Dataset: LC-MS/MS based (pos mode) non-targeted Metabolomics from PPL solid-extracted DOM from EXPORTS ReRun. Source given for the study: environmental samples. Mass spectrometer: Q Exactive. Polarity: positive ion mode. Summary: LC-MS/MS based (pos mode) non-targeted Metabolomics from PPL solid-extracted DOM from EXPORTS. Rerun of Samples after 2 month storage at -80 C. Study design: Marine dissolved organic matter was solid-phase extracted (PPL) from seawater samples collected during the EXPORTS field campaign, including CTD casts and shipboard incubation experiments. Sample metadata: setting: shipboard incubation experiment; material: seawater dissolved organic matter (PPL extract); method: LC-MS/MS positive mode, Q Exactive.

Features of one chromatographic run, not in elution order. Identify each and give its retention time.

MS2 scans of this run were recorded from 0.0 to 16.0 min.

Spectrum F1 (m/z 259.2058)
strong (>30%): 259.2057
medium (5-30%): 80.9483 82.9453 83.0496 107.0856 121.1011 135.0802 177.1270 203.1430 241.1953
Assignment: The ion is C18H27O+. Retention 10.3 min.
Assigned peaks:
  259.2057: precursor
  241.1953: C18H25+ (loss of H2O)
  203.1430: C14H19O+ (loss of C4H8)
  177.1270: C12H17O+ (loss of C6H10)
  135.0802: C9H11O+ (loss of C9H16)
  121.1011: C9H13+ (loss of C9H14O)
  107.0856: C8H11+ (loss of C10H16O)
  83.0496: C5H7O+ (loss of C13H20)

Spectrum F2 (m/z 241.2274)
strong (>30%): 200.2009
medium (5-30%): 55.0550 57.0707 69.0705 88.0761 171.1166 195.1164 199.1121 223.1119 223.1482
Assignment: The ion is C14H29N2O+. Retention 9.7 min.
Assigned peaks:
  200.2009: C12H26NO+ (loss of C2H3N)
  88.0761: C4H10NO+ (loss of C10H19N)
  69.0705: C5H9+ (loss of C9H20N2O)
  57.0707: C4H9+ (loss of C10H20N2O)
  55.0550: C4H7+ (loss of C10H22N2O)

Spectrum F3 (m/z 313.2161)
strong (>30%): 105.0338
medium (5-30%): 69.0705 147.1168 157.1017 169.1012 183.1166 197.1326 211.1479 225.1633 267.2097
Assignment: The ion is C21H29O2+. Retention 9.5 min.
Assigned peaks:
  211.1479: C16H19+ (loss of C5H10O2)
  197.1326: C15H17+ (loss of C6H12O2)
  183.1166: C14H15+ (loss of C7H14O2)
  169.1012: C13H13+ (loss of C8H16O2)
  157.1017: C12H13+ (loss of C9H16O2)
  147.1168: C11H15+ (loss of C10H14O2)
  105.0338: C7H5O+
  69.0705: C5H9+

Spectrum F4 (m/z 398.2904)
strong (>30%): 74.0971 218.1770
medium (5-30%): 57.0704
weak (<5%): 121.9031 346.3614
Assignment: The ion is C22H40NO5+. Retention 9.5 min.
Assigned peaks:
  74.0971: C4H12N+
  57.0704: C4H9+

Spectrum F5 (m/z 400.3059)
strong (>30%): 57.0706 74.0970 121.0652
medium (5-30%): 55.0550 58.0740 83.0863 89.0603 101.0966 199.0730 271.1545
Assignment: The ion is C22H42NO5+. Likely class: Benzene and substituted derivatives. Retention 10.1 min.
Assigned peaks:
  271.1545: C14H23O5+ (loss of C8H19N)
  121.0652: C8H9O+
  101.0966: C6H13O+
  83.0863: C6H11+
  57.0706: C4H9+
  55.0550: C4H7+

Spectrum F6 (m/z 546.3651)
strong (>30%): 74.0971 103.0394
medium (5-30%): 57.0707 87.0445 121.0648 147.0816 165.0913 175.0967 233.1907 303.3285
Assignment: The ion is C28H52NO9+. Retention 10.0 min.
Assigned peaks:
  233.1907: C16H25O+
  175.0967: C8H15O4+
  165.0913: C10H13O2+
  147.0816: C10H11O+
  121.0648: C8H9O+
  103.0394: C4H7O3+
  87.0445: C4H7O2+
  57.0707: C4H9+

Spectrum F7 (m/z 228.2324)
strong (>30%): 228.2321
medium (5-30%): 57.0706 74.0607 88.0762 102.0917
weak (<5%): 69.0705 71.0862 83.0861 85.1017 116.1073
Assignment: [M+H]+ of C14H29NO: Tetradecanamide, CCCCCCCCCCCCCC(N)=O, or an isomer much like it. Retention 10.3 min.
Structure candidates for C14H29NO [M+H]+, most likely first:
  93% Tetradecanamide, CCCCCCCCCCCCCC(N)=O
  7% not listed
Assigned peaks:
  228.2321: precursor
  116.1073: C6H14NO+ (loss of C8H16)
  102.0917: C5H12NO+ (loss of C9H18)
  88.0762: C4H10NO+ (loss of C10H20)
  85.1017: C6H13+ (loss of C8H17NO)
  83.0861: C6H11+ (loss of C8H19NO)
  74.0607: C3H8NO+ (loss of C11H22)
  71.0862: C5H11+ (loss of C9H19NO)
  69.0705: C5H9+ (loss of C9H21NO)
  57.0706: C4H9+ (loss of C10H21NO)

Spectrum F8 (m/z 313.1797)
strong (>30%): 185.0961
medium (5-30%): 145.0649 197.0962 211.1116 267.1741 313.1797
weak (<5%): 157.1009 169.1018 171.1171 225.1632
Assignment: The ion is C20H25O3+. Retention 9.7 min.
Assigned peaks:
  313.1797: precursor
  211.1116: C15H15O+ (loss of C5H10O2)
  197.0962: C14H13O+ (loss of C6H12O2)
  185.0961: C13H13O+ (loss of C7H12O2)
  171.1171: C13H15+ (loss of C7H10O3)
  145.0649: C10H9O+ (loss of C10H16O2)

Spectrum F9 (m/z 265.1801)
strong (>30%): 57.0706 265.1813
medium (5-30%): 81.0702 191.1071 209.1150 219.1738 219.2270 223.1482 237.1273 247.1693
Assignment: The ion is C16H25O3+. Retention 9.3 min.
Assigned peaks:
  265.1813: precursor
  247.1693: C16H23O2+ (loss of H2O)
  191.1071: C12H15O2+ (loss of C4H10O)
  81.0702: C6H9+ (loss of C10H16O3)
  57.0706: C4H9+

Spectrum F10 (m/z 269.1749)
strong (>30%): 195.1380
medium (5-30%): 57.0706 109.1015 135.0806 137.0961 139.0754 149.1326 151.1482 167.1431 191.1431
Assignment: Likely formula C15H24O4 ([M+H]+, ion C15H25O4+). Retention 9.4 min.
Assigned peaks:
  195.1380: C12H19O2+ (loss of C3H6O2)
  191.1431: C13H19O+ (loss of C2H6O3)
  167.1431: C11H19O+ (loss of C4H6O3)
  151.1482: C11H19+ (loss of C4H6O4)
  149.1326: C11H17+ (loss of C4H8O4)
  139.0754: C8H11O2+ (loss of C7H14O2)
  137.0961: C9H13O+ (loss of C6H12O3)
  135.0806: C9H11O+ (loss of C6H14O3)
  109.1015: C8H13+ (loss of C7H12O4)
  57.0706: C4H9+

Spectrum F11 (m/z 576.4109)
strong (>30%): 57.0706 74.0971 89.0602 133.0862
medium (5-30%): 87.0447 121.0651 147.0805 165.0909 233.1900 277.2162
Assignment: The ion is C30H58NO9+. Retention 10.0 min.
Assigned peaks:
  277.2162: C18H29O2+
  233.1900: C16H25O+
  165.0909: C10H13O2+
  147.0805: C10H11O+
  133.0862: C6H13O3+
  121.0651: C8H9O+
  89.0602: C4H9O2+
  87.0447: C4H7O2+
  57.0706: C4H9+

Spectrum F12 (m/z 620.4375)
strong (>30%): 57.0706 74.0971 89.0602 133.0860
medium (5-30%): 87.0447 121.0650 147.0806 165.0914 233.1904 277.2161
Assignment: The ion is C32H62NO10+. Retention 10.0 min.
Assigned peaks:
  233.1904: C16H25O+
  165.0914: C10H13O2+
  147.0806: C10H11O+
  133.0860: C6H13O3+
  121.0650: C8H9O+
  89.0602: C4H9O2+
  87.0447: C4H7O2+
  57.0706: C4H9+

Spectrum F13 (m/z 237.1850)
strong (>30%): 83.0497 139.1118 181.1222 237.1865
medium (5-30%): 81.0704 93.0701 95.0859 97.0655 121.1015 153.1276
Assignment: Likely formula C15H24O2 ([M+H]+, ion C15H25O2+). Retention 9.3 min.
Assigned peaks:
  237.1865: precursor
  181.1222: C11H17O2+ (loss of C4H8)
  153.1276: C10H17O+ (loss of C5H8O)
  139.1118: C9H15O+ (loss of C6H10O)
  121.1015: C9H13+ (loss of C6H12O2)
  97.0655: C6H9O+ (loss of C9H16O)
  95.0859: C7H11+ (loss of C8H14O2)
  93.0701: C7H9+ (loss of C8H16O2)
  83.0497: C5H7O+ (loss of C10H18O)
  81.0704: C6H9+ (loss of C9H16O2)

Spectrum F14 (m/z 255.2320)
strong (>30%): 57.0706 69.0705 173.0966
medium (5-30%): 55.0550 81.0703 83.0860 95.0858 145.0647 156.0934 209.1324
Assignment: The ion is C16H31O2+. Retention 9.8 min.
Assigned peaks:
  95.0858: C7H11+ (loss of C9H20O2)
  83.0860: C6H11+ (loss of C10H20O2)
  81.0703: C6H9+ (loss of C10H22O2)
  69.0705: C5H9+ (loss of C11H22O2)
  57.0706: C4H9+ (loss of C12H22O2)
  55.0550: C4H7+

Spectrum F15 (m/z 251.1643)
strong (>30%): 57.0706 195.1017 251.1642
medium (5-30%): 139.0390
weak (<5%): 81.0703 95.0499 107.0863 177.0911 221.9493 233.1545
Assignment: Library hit: 3,5-Di-Tert-Butyl-4-Hydroxybenzoic Acid; C15H22O3; [M+H]+; CC(C)(C)c1cc(C(=O)O)cc(C(C)(C)C)c1O. (Benzene and substituted derivatives). Retention 9.3 min.
Assigned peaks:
  251.1642: precursor
  233.1545: C15H21O2+ (loss of H2O)
  195.1017: C11H15O3+ from *c1cc(C(=O)O)cc(C(C)(C)C)c1O
  177.0911: C11H13O2+ (loss of C4H10O)
  139.0390: C7H7O3+ (loss of C8H16)
  95.0499: C6H7O+ (loss of C9H16O2)
  57.0706: C4H9+ from *C(C)(C)C

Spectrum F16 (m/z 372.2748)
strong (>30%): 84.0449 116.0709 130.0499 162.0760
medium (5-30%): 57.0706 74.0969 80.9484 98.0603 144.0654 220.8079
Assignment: Likely formula C20H37NO5 ([M+H]+, ion C20H38NO5+). Likely class: Carboxylic acids and derivatives. Retention 10.3 min.
Assigned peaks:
  162.0760: C6H12NO4+
  144.0654: C6H10NO3+
  130.0499: C5H8NO3+
  116.0709: C5H10NO2+
  98.0603: C5H8NO+
  84.0449: C4H6NO+
  74.0969: C4H12N+
  57.0706: C4H9+

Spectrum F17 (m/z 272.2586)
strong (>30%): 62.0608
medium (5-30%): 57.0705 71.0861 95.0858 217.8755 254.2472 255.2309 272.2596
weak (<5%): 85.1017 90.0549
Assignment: NAE 14:0, C16H33NO2, [M+H]+; N-acylethanolamine by its class-specific fragments. Retention 10.1 min.
Assigned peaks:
  272.2596: precursor
  95.0858: C7H11+ (loss of C9H23NO2)
  90.0549: C3H8NO2+ (loss of C13H26)
  85.1017: C6H13+ (loss of C10H21NO2)
  71.0861: C5H11+
  62.0608: C2H8NO+
  57.0705: C4H9+

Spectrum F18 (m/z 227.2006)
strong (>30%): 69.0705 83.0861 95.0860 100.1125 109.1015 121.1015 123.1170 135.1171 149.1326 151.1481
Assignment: Likely formula C14H26O2 ([M+H]+, ion C14H27O2+). Retention 9.2 min.
Assigned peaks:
  151.1481: C11H19+ (loss of C3H8O2)
  149.1326: C11H17+ (loss of C3H10O2)
  123.1170: C9H15+ (loss of C5H12O2)
  121.1015: C9H13+ (loss of C5H14O2)
  109.1015: C8H13+ (loss of C6H14O2)
  95.0860: C7H11+ (loss of C7H16O2)
  83.0861: C6H11+ (loss of C8H16O2)
  69.0705: C5H9+ (loss of C9H18O2)

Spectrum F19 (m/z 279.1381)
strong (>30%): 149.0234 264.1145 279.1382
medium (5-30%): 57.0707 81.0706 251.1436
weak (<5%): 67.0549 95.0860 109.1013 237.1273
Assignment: The ion is C19H19O2+. Retention 10.3 min.
Assigned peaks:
  279.1382: precursor
  264.1145: C18H16O2+•
  251.1436: C18H19O+ (loss of CO)
  95.0860: C7H11+ (loss of C12H8O2)
  81.0706: C6H9+ (loss of C13H10O2)
  67.0549: C5H7+
  57.0707: C4H9+

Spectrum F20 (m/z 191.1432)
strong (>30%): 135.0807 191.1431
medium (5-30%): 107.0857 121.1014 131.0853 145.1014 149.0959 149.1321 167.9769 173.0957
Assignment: The ion is C13H19O+. Retention 9.5 min.
Assigned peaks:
  191.1431: precursor
  149.1321: C11H17+ (loss of C2H2O)
  149.0959: C10H13O+ (loss of C3H6)
  145.1014: C11H13+ (loss of C2H6O)
  135.0807: C9H11O+ (loss of C4H8)
  131.0853: C10H11+ (loss of C3H8O)
  121.1014: C9H13+ (loss of C4H6O)
  107.0857: C8H11+ (loss of C5H8O)

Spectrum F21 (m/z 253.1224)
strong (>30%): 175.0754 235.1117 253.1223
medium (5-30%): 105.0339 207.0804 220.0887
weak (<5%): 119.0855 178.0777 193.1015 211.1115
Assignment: Likely formula C17H16O2 ([M+H]+, ion C17H17O2+). Retention 9.4 min.
Assigned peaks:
  253.1223: precursor
  235.1117: C17H15O+ (loss of H2O)
  207.0804: C15H11O+ (loss of C2H6O)
  175.0754: C11H11O2+ (loss of C6H6)
  105.0339: C7H5O+ (loss of C10H12O)

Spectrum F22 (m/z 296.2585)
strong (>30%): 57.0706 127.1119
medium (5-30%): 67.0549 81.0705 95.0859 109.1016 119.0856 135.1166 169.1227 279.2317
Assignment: The ion is C18H34NO2+. Retention 9.9 min.
Assigned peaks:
  169.1227: C10H17O2+ (loss of C8H17N)
  135.1166: C10H15+ (loss of C8H19NO2)
  127.1119: C8H15O+ (loss of C10H19NO)
  119.0856: C9H11+ (loss of C9H23NO2)
  109.1016: C8H13+ (loss of C10H21NO2)
  95.0859: C7H11+
  81.0705: C6H9+
  67.0549: C5H7+
  57.0706: C4H9+

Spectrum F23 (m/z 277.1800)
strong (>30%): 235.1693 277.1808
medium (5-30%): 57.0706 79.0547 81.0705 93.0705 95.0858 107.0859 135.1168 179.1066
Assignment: The ion is C17H25O3+. Retention 10.1 min.
Assigned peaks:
  277.1808: precursor
  235.1693: C15H23O2+ (loss of C2H2O)
  179.1066: C11H15O2+ (loss of C6H10O)
  135.1168: C10H15+ (loss of C7H10O3)
  107.0859: C8H11+ (loss of C9H14O3)
  95.0858: C7H11+ (loss of C10H14O3)
  93.0705: C7H9+ (loss of C10H16O3)
  81.0705: C6H9+ (loss of C11H16O3)
  79.0547: C6H7+ (loss of C11H18O3)
  57.0706: C4H9+

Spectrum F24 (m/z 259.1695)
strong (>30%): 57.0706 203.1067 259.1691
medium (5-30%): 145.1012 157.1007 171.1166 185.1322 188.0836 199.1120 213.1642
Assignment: The ion is C17H23O2+. Retention 9.4 min.
Assigned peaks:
  259.1691: precursor
  213.1642: C16H21+ (loss of CH2O2)
  203.1067: C13H15O2+ (loss of C4H8)
  199.1120: C14H15O+ (loss of C3H8O)
  188.0836: C12H12O2+•
  185.1322: C14H17+ (loss of C3H6O2)
  171.1166: C13H15+ (loss of C4H8O2)
  157.1007: C12H13+ (loss of C5H10O2)
  145.1012: C11H13+ (loss of C6H10O2)
  57.0706: C4H9+

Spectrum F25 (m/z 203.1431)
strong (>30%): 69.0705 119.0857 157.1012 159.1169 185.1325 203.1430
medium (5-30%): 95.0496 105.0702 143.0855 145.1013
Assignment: The ion is C14H19O+. Retention 9.7 min.
Assigned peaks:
  203.1430: precursor
  185.1325: C14H17+ (loss of H2O)
  159.1169: C12H15+ (loss of C2H4O)
  157.1012: C12H13+ (loss of C2H6O)
  145.1013: C11H13+ (loss of C3H6O)
  143.0855: C11H11+ (loss of C3H8O)
  119.0857: C9H11+ (loss of C5H8O)
  105.0702: C8H9+ (loss of C6H10O)
  95.0496: C6H7O+ (loss of C8H12)
  69.0705: C5H9+ (loss of C9H10O)

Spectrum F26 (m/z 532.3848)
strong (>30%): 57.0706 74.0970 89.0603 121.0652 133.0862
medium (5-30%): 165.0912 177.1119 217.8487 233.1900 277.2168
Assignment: The ion is C28H54NO8+. Retention 10.0 min.
Assigned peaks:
  277.2168: C18H29O2+
  233.1900: C16H25O+
  165.0912: C10H13O2+
  121.0652: C8H9O+
  57.0706: C4H9+

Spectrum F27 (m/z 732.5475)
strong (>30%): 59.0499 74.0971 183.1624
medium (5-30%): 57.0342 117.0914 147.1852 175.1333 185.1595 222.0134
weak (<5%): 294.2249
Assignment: The ion is C36H78NO13+. Likely class: Organooxygen compounds. Retention 9.4 min.
Assigned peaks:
  175.1333: C9H19O3+
  117.0914: C6H13O2+
  59.0499: C3H7O+
  57.0342: C3H5O+

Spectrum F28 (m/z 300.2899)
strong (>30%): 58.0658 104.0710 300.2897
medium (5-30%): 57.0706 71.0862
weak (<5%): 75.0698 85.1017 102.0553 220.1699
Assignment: The ion is C18H38NO2+. Retention 9.3 min.
Structure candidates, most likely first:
  6% laurcetium, CCCCCCCCCCCC[N+](C)(C)CC(=O)OCC as [M]+
  4% carboxymethyl-dimethyl-tetradecylazanium, CCCCCCCCCCCCCC[N+](C)(C)CC(=O)O as [M+H]+
  90% not listed
Assigned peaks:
  300.2897: precursor
  104.0710: C4H10NO2+ (loss of C14H28)
  85.1017: C6H13+
  71.0862: C5H11+
  58.0658: C3H8N+
  57.0706: C4H9+

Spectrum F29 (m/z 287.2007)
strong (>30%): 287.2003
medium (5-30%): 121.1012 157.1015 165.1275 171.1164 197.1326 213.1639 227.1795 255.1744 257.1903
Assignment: The ion is C19H27O2+. Retention 9.3 min.
Assigned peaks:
  287.2003: precursor
  257.1903: C18H25O+ (loss of CH2O)
  255.1744: C18H23O+ (loss of CH4O)
  227.1795: C17H23+ (loss of C2H4O2)
  213.1639: C16H21+ (loss of C3H6O2)
  197.1326: C15H17+ (loss of C4H10O2)
  171.1164: C13H15+ (loss of C6H12O2)
  165.1275: C11H17O+ (loss of C8H10O)
  157.1015: C12H13+ (loss of C7H14O2)
  121.1012: C9H13+ (loss of C10H14O2)

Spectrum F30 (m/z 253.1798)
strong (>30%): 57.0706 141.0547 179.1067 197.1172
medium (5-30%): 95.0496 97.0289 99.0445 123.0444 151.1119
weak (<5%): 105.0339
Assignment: Likely formula C15H24O3 ([M+H]+, ion C15H25O3+). Retention 9.5 min.
Structure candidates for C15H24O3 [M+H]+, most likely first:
  9% 5,7-ditert-butyl-8-oxabicyclo[3.2.1]octane-3,6-dione, CC(C)(C)C1C(=O)C2(C(C)(C)C)CC(=O)CC1O2
  4% CC(C)(C)CC(=O)C=CC=CC(=O)OC(C)(C)C (in silico)
  87% not listed
Assigned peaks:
  197.1172: C11H17O3+ (loss of C4H8)
  179.1067: C11H15O2+ (loss of C4H10O)
  151.1119: C10H15O+ (loss of C5H10O2)
  141.0547: C7H9O3+ (loss of C8H16)
  123.0444: C7H7O2+ (loss of C8H18O)
  105.0339: C7H5O+ (loss of C8H20O2)
  99.0445: C5H7O2+ (loss of C10H18O)
  97.0289: C5H5O2+ (loss of C10H20O)
  95.0496: C6H7O+ (loss of C9H18O2)
  57.0706: C4H9+ (loss of C11H16O3)

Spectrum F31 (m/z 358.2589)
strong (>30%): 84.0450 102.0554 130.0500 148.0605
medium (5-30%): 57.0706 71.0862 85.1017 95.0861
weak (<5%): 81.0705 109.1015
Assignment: C19H35NO5, [M+H]+, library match (level 2). SMILES CCCCCCCCCCCCCC(=O)NC(CCC(=O)O)C(=O)O Chain isomers are possible. Retention 9.9 min.
Assigned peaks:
  148.0605: C5H10NO4+
  130.0500: C5H8NO3+
  109.1015: C8H13+
  102.0554: C4H8NO2+
  95.0861: C7H11+
  85.1017: C6H13+
  84.0450: C4H6NO+
  81.0705: C6H9+

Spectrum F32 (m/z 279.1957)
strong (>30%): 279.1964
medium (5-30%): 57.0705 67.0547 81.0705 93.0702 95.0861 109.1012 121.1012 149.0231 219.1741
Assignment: The ion is C17H27O3+. Retention 9.8 min.
Assigned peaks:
  279.1964: precursor
  219.1741: C15H23O+ (loss of C2H4O2)
  121.1012: C9H13+ (loss of C8H14O3)
  109.1012: C8H13+ (loss of C9H14O3)
  95.0861: C7H11+ (loss of C10H16O3)
  93.0702: C7H9+ (loss of C10H18O3)
  81.0705: C6H9+ (loss of C11H18O3)
  67.0547: C5H7+
  57.0705: C4H9+

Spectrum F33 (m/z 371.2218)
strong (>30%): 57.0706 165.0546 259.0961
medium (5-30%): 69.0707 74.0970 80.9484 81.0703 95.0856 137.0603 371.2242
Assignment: Likely formula C23H30O4 ([M+H]+, ion C23H31O4+). Retention 10.2 min.
Structure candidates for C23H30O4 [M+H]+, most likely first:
  5% COc1ccc(C(=O)c2cc(C(C)(C)C)c(O)c(C(C)(C)C)c2)cc1OC
  4% COc1ccc(C(=O)Oc2ccc(C(C)(C)C)cc2C(C)(C)C)cc1OC (in silico)
  4% COc1ccc(OC)c(C(=O)c2cc(C(C)(C)C)c(O)c(C(C)(C)C)c2)c1 (in silico)
  3% COc1ccc(C(=O)Oc2ccc(C(C)(C)CC(C)(C)C)cc2)cc1OC (in silico)
  84% not listed
Assigned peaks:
  371.2242: precursor
  165.0546: C9H9O3+
  137.0603: C8H9O2+
  95.0856: C7H11+
  81.0703: C6H9+
  69.0707: C5H9+
  57.0706: C4H9+

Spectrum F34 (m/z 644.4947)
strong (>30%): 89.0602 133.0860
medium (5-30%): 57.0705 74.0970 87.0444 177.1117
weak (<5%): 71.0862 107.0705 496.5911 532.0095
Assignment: The ion is C32H70NO11+. Likely class: Organooxygen compounds. Retention 10.3 min.
Assigned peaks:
  133.0860: C6H13O3+
  89.0602: C4H9O2+
  87.0444: C4H7O2+
  57.0705: C4H9+

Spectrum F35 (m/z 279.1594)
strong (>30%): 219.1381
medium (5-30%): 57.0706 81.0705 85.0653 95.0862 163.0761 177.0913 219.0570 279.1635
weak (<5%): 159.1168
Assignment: Likely formula C16H22O4 ([M+H]+, ion C16H23O4+). Retention 9.3 min.
Assigned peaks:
  219.1381: C14H19O2+ (loss of C2H4O2)
  177.0913: C11H13O2+ (loss of C5H10O2)
  163.0761: C10H11O2+ (loss of C6H12O2)
  159.1168: C12H15+ (loss of C4H8O4)
  95.0862: C7H11+ (loss of C9H12O4)
  85.0653: C5H9O+ (loss of C11H14O3)
  81.0705: C6H9+ (loss of C10H14O4)
  57.0706: C4H9+

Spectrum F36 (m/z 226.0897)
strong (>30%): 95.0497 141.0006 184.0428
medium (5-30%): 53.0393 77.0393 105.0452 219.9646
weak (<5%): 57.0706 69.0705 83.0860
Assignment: Likely formula C11H15NO2S ([M+H]+, ion C11H16NO2S+). Likely class: Benzene and substituted derivatives. Retention 9.3 min.
Structure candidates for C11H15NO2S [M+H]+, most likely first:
  19% N-pent-4-en-2-ylbenzenesulfonamide, C=CCC(C)NS(=O)(=O)c1ccccc1
  81% not listed
Assigned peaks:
  184.0428: C8H10NO2S+ (loss of C3H6)
  141.0006: C6H5O2S+ (loss of C5H11N)
  95.0497: C6H7O+ (loss of C5H9NOS)
  77.0393: C6H5+ (loss of C5H11NO2S)
  53.0393: C4H5+ (loss of C7H11NO2S)
